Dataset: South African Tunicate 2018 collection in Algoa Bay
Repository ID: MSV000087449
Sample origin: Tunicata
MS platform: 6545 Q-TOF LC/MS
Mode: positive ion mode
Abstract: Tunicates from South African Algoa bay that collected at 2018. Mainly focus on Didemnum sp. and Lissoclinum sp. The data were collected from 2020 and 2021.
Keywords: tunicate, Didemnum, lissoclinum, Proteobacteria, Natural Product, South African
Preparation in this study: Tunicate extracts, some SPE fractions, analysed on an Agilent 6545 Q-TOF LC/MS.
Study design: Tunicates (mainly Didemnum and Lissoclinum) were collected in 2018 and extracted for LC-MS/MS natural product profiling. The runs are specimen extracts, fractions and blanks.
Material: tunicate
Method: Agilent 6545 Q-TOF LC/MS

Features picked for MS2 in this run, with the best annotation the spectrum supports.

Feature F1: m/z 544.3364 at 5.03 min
86.096 17 C5H12N+
104.107 100 C5H14NO+
107.085 3
118.086 5
146.117 4
146.982 24 C2H5NaO4P+
152.049 6
184.073 13
245.063 13
339.290 7 C21H39O3+
485.263 72 C23H43NaO7P+ loss of C3H9N
544.340 34 C26H52NNaO7P+ (precursor)
ID: [M+Na]+ of C26H52NO7P. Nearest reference: LPC 18:1; the fit is partial. Belongs to lysophosphatidylcholine.

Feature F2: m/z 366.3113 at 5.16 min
81.071 4
95.085 5 C7H11+
114.066 21 C4H8N3O+
263.248 7 C17H31N2+
268.299 7 C18H38N+ loss of C3H2N2O2
334.285 100 C20H36N3O+ loss of CH4O
348.300 4
366.311 80 C21H40N3O2+ (precursor)
ID: Tentative composition C21H40N3O2+.

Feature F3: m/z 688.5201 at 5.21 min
87.044 8 C4H7O2+
89.060 100 C4H9O2+
131.070 4 C6H11O3+
133.086 67 C6H13O3+
177.112 21 C8H17O4+
184.073 3
221.138 4 C10H21O5+
503.306 16 C22H47O12+
ID: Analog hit: Polidocanol | CCCCCCCCCCCCOCCOCCOCCOCCOCCOCCOCCOCCOCCO | [M+NH4]+ | delta +88.0524 | +C4H8O2. 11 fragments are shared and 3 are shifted. Likely C34H70O12, observed as [M+NH4]+. The formula is firmer than the structure.

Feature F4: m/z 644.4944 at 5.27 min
87.044 7 C4H7O2+
89.060 100 C4H9O2+
131.070 4 C6H11O3+
133.086 81 C6H13O3+
177.112 25 C8H17O4+
221.138 4 C10H21O5+
415.253 3 C18H39O10+
459.279 26 C20H43O11+
644.494 3 C32H70NO11+ (precursor)
ID: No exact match. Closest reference: Polidocanol, CCCCCCCCCCCCOCCOCCOCCOCCOCCOCCOCCOCCOCCO ([M+NH4]+ 600.4681), shifted by +44.0262 (+C2H4O). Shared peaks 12, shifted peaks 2. Formula C32H66O11, [M+NH4]+. The formula is firmer than the structure.

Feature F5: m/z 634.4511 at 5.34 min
87.044 18 C4H7O2+
89.060 100 C4H9O2+ (piece *CCOCCO)
121.065 19 C8H9O+
131.070 9 C6H11O3+
133.086 77 C6H13O3+ (piece *CCOCCOCCO)
147.080 11 C10H11O+
163.112 5 C11H15O+
165.091 14 C10H13O2+
177.112 19 C8H17O4+ (piece *CCOCCOCCOCCO)
184.073 17
209.116 6 C12H17O3+
221.138 6 C10H21O5+ (piece *CCOCCOCCOCCOCCO)
247.205 30 C17H27O+ (piece *CCOc1ccc(CCCCCCCCC)cc1)
291.231 38 C19H31O2+ (piece *CCOCCOc1ccc(CCCCCCCCC)cc1)
335.258 9 C21H35O3+ (piece *CCOCCOCCOc1ccc(CCCCCCCCC)cc1)
491.285 6 C24H43O10+ (piece *c1ccc(OCCOCCOCCOCCOCCOCCOCCOCCOCCO)cc1)
617.426 19 C33H61O10+ loss of NH3
634.449 8 C33H64NO10+ (precursor)
ID: C33H60O10, seen as [M+NH4]+. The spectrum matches Nonoxynol-9, CCCCCCCCCc1ccc(OCCOCCOCCOCCOCCOCCOCCOCCOCCO)cc1 (MSI level 2). Class: Benzenoids / Phenol ethers.

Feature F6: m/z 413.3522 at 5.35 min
146.060 3
160.076 16 C10H10NO+
186.091 6 C12H12NO+
200.107 4 C13H14NO+
384.326 18 C26H42NO+ loss of CH3N
396.326 100 C27H42NO+ loss of NH3
413.351 6 C27H45N2O+ (precursor)
ID: Composition C27H45N2O+; not identified further.

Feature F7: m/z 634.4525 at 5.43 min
85.101 23 C6H13+ (piece *CCCCCC)
87.044 17 C4H7O2+
89.060 100 C4H9O2+ (piece *CCOCCO)
121.065 18 C8H9O+
131.070 8 C6H11O3+
133.086 73 C6H13O3+ (piece *CCOCCOCCO)
147.080 9 C10H11O+
149.096 5 C10H13O+
165.091 12 C10H13O2+
177.112 20 C8H17O4+ (piece *CCOCCOCCOCCO)
209.117 5 C12H17O3+
247.205 28 C17H27O+ (piece *CCOc1ccc(CCCCCCCCC)cc1)
273.221 5 C19H29O+
291.232 39 C19H31O2+ (piece *CCOCCOc1ccc(CCCCCCCCC)cc1)
335.258 8 C21H35O3+ (piece *CCOCCOCCOc1ccc(CCCCCCCCC)cc1)
491.284 5 C24H43O10+ (piece *c1ccc(OCCOCCOCCOCCOCCOCCOCCOCCOCCO)cc1)
617.425 14 C33H61O10+ loss of NH3
634.451 6 C33H64NO10+ (precursor)
ID: [M+NH4]+, C33H60O10, CCCCCCCCCc1ccc(OCCOCCOCCOCCOCCOCCOCCOCCOCCO)cc1, Nonoxynol-9 [level 2]. Belongs to Benzenoids > Phenol ethers.

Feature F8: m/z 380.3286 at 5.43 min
81.070 5 C6H9+
89.060 10
95.085 5 C7H11+
114.066 21 C4H8N3O+
133.086 5
195.123 15
267.268 3
277.263 6 C18H33N2+
334.285 5 C20H36N3O+ loss of C2H6O
348.301 100 C21H38N3O+ loss of CH4O
362.316 6 C22H40N3O+ loss of H2O
380.326 85 C22H42N3O2+ (precursor)
ID: Composition C22H42N3O2+; not identified further.

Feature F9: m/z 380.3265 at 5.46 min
81.070 4
95.085 5 C7H11+
114.066 22 C4H8N3O+
277.263 6 C18H33N2+
334.285 6 C20H36N3O+ loss of C2H6O
348.301 100 C21H38N3O+ loss of CH4O
362.314 4
380.325 78 C22H42N3O2+ (precursor)
ID: Composition C22H42N3O2+; not identified further.

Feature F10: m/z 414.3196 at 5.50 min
85.028 94 C4H5O2+
85.101 9 C6H13+
89.060 42
93.070 6 C7H9+
121.065 58 C8H9O+
133.086 22
147.080 5 C10H11O+
165.091 40 C10H13O2+
177.112 6
183.101 4 C10H15O3+
209.117 12 C12H17O3+
247.205 4
271.154 100 C14H23O5+
291.231 5
355.284 7 C21H39O4+ loss of C2H5NO
397.332 44
ID: acylcarnitine; CAR 16:1;O; C23H43NO5; [M+H]+.

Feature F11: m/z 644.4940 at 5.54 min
87.044 8 C4H7O2+
89.060 100 C4H9O2+
133.086 74 C6H13O3+
177.112 23 C8H17O4+
221.138 4 C10H21O5+
459.279 19 C20H43O11+
ID: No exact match. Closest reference: Polidocanol, CCCCCCCCCCCCOCCOCCOCCOCCOCCOCCOCCOCCOCCO ([M+NH4]+ 600.4681), shifted by +44.0262 (+C2H4O). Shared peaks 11, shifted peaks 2. Formula C32H66O11, [M+NH4]+. The scaffold is a hypothesis.

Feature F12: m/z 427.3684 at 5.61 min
146.060 3
160.076 15 C10H10NO+
174.091 3
186.091 6 C12H12NO+
200.107 4
398.342 18 C27H44NO+ loss of CH3N
410.342 100 C28H44NO+ loss of NH3
ID: Likely formula C28H46N2O ([M+H]+, ion C28H47N2O+).
Candidates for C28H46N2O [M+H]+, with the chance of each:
- CCCCCCCCCCCCCCCCCC1NCCc2c1[nH]c1ccc(O)cc21 (in silico): 0.17
- something else: 0.83

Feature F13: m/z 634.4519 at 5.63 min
85.101 14 C6H13+ (piece *CCCCCC)
87.044 18 C4H7O2+
89.060 100 C4H9O2+ (piece *CCOCCO)
121.065 28 C8H9O+
131.070 8 C6H11O3+
133.086 71 C6H13O3+ (piece *CCOCCOCCO)
135.080 15 C9H11O+
147.080 15 C10H11O+
149.096 7 C10H13O+
165.091 15 C10H13O2+
177.112 21 C8H17O4+ (piece *CCOCCOCCOCCO)
184.073 22
209.117 5 C12H17O3+
247.205 22 C17H27O+ (piece *CCOc1ccc(CCCCCCCCC)cc1)
291.232 38 C19H31O2+ (piece *CCOCCOc1ccc(CCCCCCCCC)cc1)
335.258 7 C21H35O3+ (piece *CCOCCOCCOc1ccc(CCCCCCCCC)cc1)
617.425 9 C33H61O10+ loss of NH3
634.448 7 C33H64NO10+ (precursor)
ID: [M+NH4]+, C33H60O10, CCCCCCCCCc1ccc(OCCOCCOCCOCCOCCOCCOCCOCCOCCO)cc1, Nonoxynol-9 [level 2]. (Benzenoids > Phenol ethers)

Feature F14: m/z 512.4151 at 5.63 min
87.044 3
89.060 100 C4H9O2+
133.086 74 C6H13O3+
177.112 19 C8H17O4+
239.149 4
283.175 4 C12H27O7+
327.201 48 C14H31O8+
ID: Likely formula C26H54O8 ([M+NH4]+, ion C26H58NO8+). Likely class: Organooxygen compounds.
Candidates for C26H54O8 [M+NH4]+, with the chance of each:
- Dodecylheptaglycol, CCCCCCCCCCCCOCCOCCOCCOCCOCCOCCOCCO: 0.30
- CCCCCCCCCCC(C)OCCOCCOCCOCCOCCOCCOCCO (in silico): 0.05
- something else: 0.65

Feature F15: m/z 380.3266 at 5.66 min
81.071 4
89.061 6
95.087 5
114.068 20
133.086 3
195.123 8
277.263 7 C18H33N2+
348.301 100 C21H38N3O+ loss of CH4O
380.326 70 C22H42N3O2+ (precursor)
ID: Composition C22H42N3O2+; not identified further.

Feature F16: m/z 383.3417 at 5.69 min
130.065 3
144.081 20 C10H10N+
158.096 3
170.096 7 C12H12N+
184.112 5 C13H14N+
354.315 25 C25H40N+ loss of CH3N
366.315 100 C26H40N+ loss of NH3
383.340 4 C26H43N2+ (precursor)
ID: Likely formula C26H42N2 ([M+H]+, ion C26H43N2+).
Candidates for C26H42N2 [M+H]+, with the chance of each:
- 1-pentadecyl-2,3,4,9-tetrahydro-1H-pyrido[3,4-b]indole, CCCCCCCCCCCCCCCC1NCCc2c1[nH]c1ccccc21: 0.50
- something else: 0.50

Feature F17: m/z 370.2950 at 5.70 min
84.081 8
85.101 23 C6H13+
89.060 34
93.070 11 C7H9+
95.049 3
120.059 4
121.065 83 C8H9O+
133.086 18
139.075 7 C8H11O2+
147.080 4 C10H11O+
165.091 60 C10H13O2+
209.117 4
227.128 100 C12H19O4+
325.328 3
ID: Composition C21H40NO4+; not identified further. Likely class: Phenol ethers.

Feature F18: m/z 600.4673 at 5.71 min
85.101 18 C6H13+
87.044 6 C4H7O2+
89.060 100 C4H9O2+
97.101 5 C7H13+
104.107 9
111.117 3
117.091 7 C6H13O2+
133.086 59 C6H13O3+
177.112 20 C8H17O4+
184.073 8
213.222 4
257.247 9 C16H33O2+
301.273 5 C18H37O3+
415.252 5 C18H39O10+
473.301 12
532.374 10
583.442 9 C30H63O10+ loss of NH3
600.468 4 C30H66NO10+ (precursor)
ID: Composition C30H66NO10+; not identified further. Likely class: Organooxygen compounds.

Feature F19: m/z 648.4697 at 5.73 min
85.101 28 C6H13+
86.096 5
87.044 19 C4H7O2+
89.060 100
121.065 24 C8H9O+
131.070 8 C6H11O3+
133.086 81
147.081 12 C10H11O+
165.091 13 C10H13O2+
175.097 4 C8H15O4+
177.112 26
184.073 27
209.117 8 C12H17O3+
261.221 30 C18H29O+
305.247 40 C20H33O2+
349.275 9 C22H37O3+
491.286 7 C24H43O10+
631.440 19 C34H63O10+ loss of NH3
ID: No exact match. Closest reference: Nonoxynol-9, CCCCCCCCCc1ccc(OCCOCCOCCOCCOCCOCCOCCOCCOCCO)cc1 ([M+NH4]+ 634.4525), shifted by +14.0157 (+CH2). 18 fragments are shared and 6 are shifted. So [M+NH4]+ of C34H62O10. Likely change: one more CH2 (methylated form or homolog). The formula is firmer than the structure.

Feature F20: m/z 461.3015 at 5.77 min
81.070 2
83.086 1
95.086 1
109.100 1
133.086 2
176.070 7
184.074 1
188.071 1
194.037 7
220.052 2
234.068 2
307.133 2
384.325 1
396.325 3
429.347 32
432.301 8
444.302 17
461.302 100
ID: No confident match or formula.

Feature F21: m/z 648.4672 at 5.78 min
85.101 24 C6H13+
87.044 16 C4H7O2+
89.060 100
121.065 20 C8H9O+
131.070 9 C6H11O3+
133.086 90
147.080 13 C10H11O+
149.096 6 C10H13O+
163.111 7 C11H15O+
165.091 19 C10H13O2+
177.112 26
184.073 38
209.116 10 C12H17O3+
261.221 28 C18H29O+
305.247 44 C20H33O2+
491.284 8 C24H43O10+
631.439 16 C34H63O10+ loss of NH3
648.458 9
ID: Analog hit: Nonoxynol-9 | CCCCCCCCCc1ccc(OCCOCCOCCOCCOCCOCCOCCOCCOCCO)cc1 | [M+NH4]+ | delta +14.0157 | +CH2. 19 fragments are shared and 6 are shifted. Likely C34H62O10, observed as [M+NH4]+. Reads as one more CH2 (methylated form or homolog). The link is tentative.

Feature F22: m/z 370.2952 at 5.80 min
84.081 13
85.101 10 C6H13+
89.060 34
93.070 8 C7H9+
121.065 70 C8H9O+
133.086 23
139.075 8 C8H11O2+
147.080 6 C10H11O+
165.091 53 C10H13O2+
209.117 5
227.128 100 C12H19O4+
325.330 10
352.357 5
353.269 4 C21H37O4+ loss of NH3
ID: Likely formula C21H36O4 ([M+NH4]+, ion C21H40NO4+). Likely class: Phenol ethers.
Candidates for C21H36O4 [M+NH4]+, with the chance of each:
- CCCCCCC(C)(C)c1ccc(OCCOCCOCCO)cc1: 0.29
- something else: 0.71

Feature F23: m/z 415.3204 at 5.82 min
81.070 34 C6H9+
93.070 15 C7H9+
95.085 32 C7H11+
105.070 25 C8H9+
107.085 19 C8H11+
109.101 17 C8H13+
119.085 16 C9H11+
121.064 14 C8H9O+
121.101 13 C9H13+
131.085 14 C10H11+
145.101 13 C11H13+
157.101 14 C12H13+
159.117 13 C12H15+
175.112 27 C12H15O+
351.304 16 C26H39+ loss of CH2O2 + H2O
379.298 14 C27H39O+ loss of 2 H2O
397.310 48 C27H41O2+ loss of H2O
415.321 100 C27H43O3+ (precursor)
ID: Composition C27H43O3+; not identified further. Likely class: Steroids and steroid derivatives.

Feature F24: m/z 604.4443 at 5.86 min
85.101 30 C6H13+
87.044 12 C4H7O2+
89.060 100
121.065 28 C8H9O+
131.070 4 C6H11O3+
133.086 72
147.080 11 C10H11O+
149.097 5 C10H13O+
165.091 16 C10H13O2+
177.112 19
184.073 4
191.107 5 C12H15O2+
209.115 5
261.221 27 C18H29O+
305.247 36 C20H33O2+
349.271 7
447.258 11
587.413 15 C32H59O9+ loss of NH3
ID: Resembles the [M+NH4]+ spectrum of Nonoxynol-9 (CCCCCCCCCc1ccc(OCCOCCOCCOCCOCCOCCOCCOCCOCCO)cc1, m/z 634.4525); the precursor differs by -CH2O. 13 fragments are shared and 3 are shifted. Formula C32H58O9, [M+NH4]+. The scaffold is a hypothesis.

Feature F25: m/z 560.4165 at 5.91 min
85.101 27 C6H13+
87.044 9 C4H7O2+
89.060 100
93.070 4
104.107 5
121.065 35 C8H9O+
133.086 68
135.080 4
147.080 10 C10H11O+
149.096 9 C10H13O+
165.091 25 C10H13O2+
177.112 19
209.117 12 C12H17O3+
261.221 23 C18H29O+
305.247 33 C20H33O2+
349.275 8
403.232 21 C20H35O8+
543.389 25 C30H55O8+ loss of NH3
ID: Likely formula C30H54O8 ([M+NH4]+, ion C30H58NO8+).

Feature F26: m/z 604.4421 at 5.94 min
85.101 22 C6H13+
87.044 16 C4H7O2+
89.060 100
121.065 27 C8H9O+
131.070 5 C6H11O3+
133.086 63
135.081 7 C9H11O+
147.080 9 C10H11O+
149.096 5 C10H13O+
163.112 6 C11H15O+
165.091 16 C10H13O2+
177.112 25
209.117 9 C12H17O3+
261.221 27 C18H29O+
287.237 5
305.247 34 C20H33O2+
447.255 8
587.414 13 C32H59O9+ loss of NH3
ID: Level 3: related to the [M+NH4]+ ion of Nonoxynol-9, CCCCCCCCCc1ccc(OCCOCCOCCOCCOCCOCCOCCOCCOCCO)cc1, with -CH2O (-30.0106 Da). (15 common, 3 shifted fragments) Ion C32H62NO9+, neutral C32H58O9. The scaffold is a hypothesis.

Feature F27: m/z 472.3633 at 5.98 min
85.101 37 C6H13+
87.044 5 C4H7O2+
89.060 78
93.070 6 C7H9+
121.065 66 C8H9O+
133.086 52
147.081 10 C10H11O+
149.096 4 C10H13O+
165.091 51 C10H13O2+
177.112 9
209.117 22 C12H17O3+
227.127 5 C12H19O4+
261.221 16
271.154 5 C14H23O5+
305.247 22
315.180 100 C16H27O6+
349.274 5
455.336 22 C26H47O6+ loss of NH3
ID: Likely formula C26H46O6 ([M+NH4]+, ion C26H50NO6+). Likely class: Benzene and substituted derivatives.
Candidates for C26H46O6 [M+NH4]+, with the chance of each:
- CCCCCCCC(C)(C)c1ccc(OCCOCCOCCOCCOCCO)cc1 (in silico): 0.07
- CCCCCCCCCCc1ccc(OCCOCCOCCOCCOCCO)cc1 (in silico): 0.06
- something else: 0.87

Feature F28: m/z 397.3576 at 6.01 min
130.065 4
144.081 23 C10H10N+
158.096 4
170.096 7 C12H12N+
184.112 5 C13H14N+
368.331 24 C26H42N+ loss of CH3N
380.331 100 C27H42N+ loss of NH3
ID: Composition C27H45N2+; not identified further.

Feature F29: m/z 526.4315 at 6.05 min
89.060 100
133.086 82
177.112 23
221.138 4
239.148 5 C10H23O6+
283.174 4 C12H27O7+
327.201 57 C14H31O8+
ID: Likely formula C27H56O8 ([M+NH4]+, ion C27H60NO8+). Likely class: Organooxygen compounds.
Candidates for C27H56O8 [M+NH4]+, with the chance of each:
- CCCCCCCCCCCCCOCCOCCOCCOCCOCCOCCOCCO: 0.19
- CCCCCCCCCCCC(C)OCCOCCOCCOCCOCCOCCOCCO (in silico): 0.10
- something else: 0.71
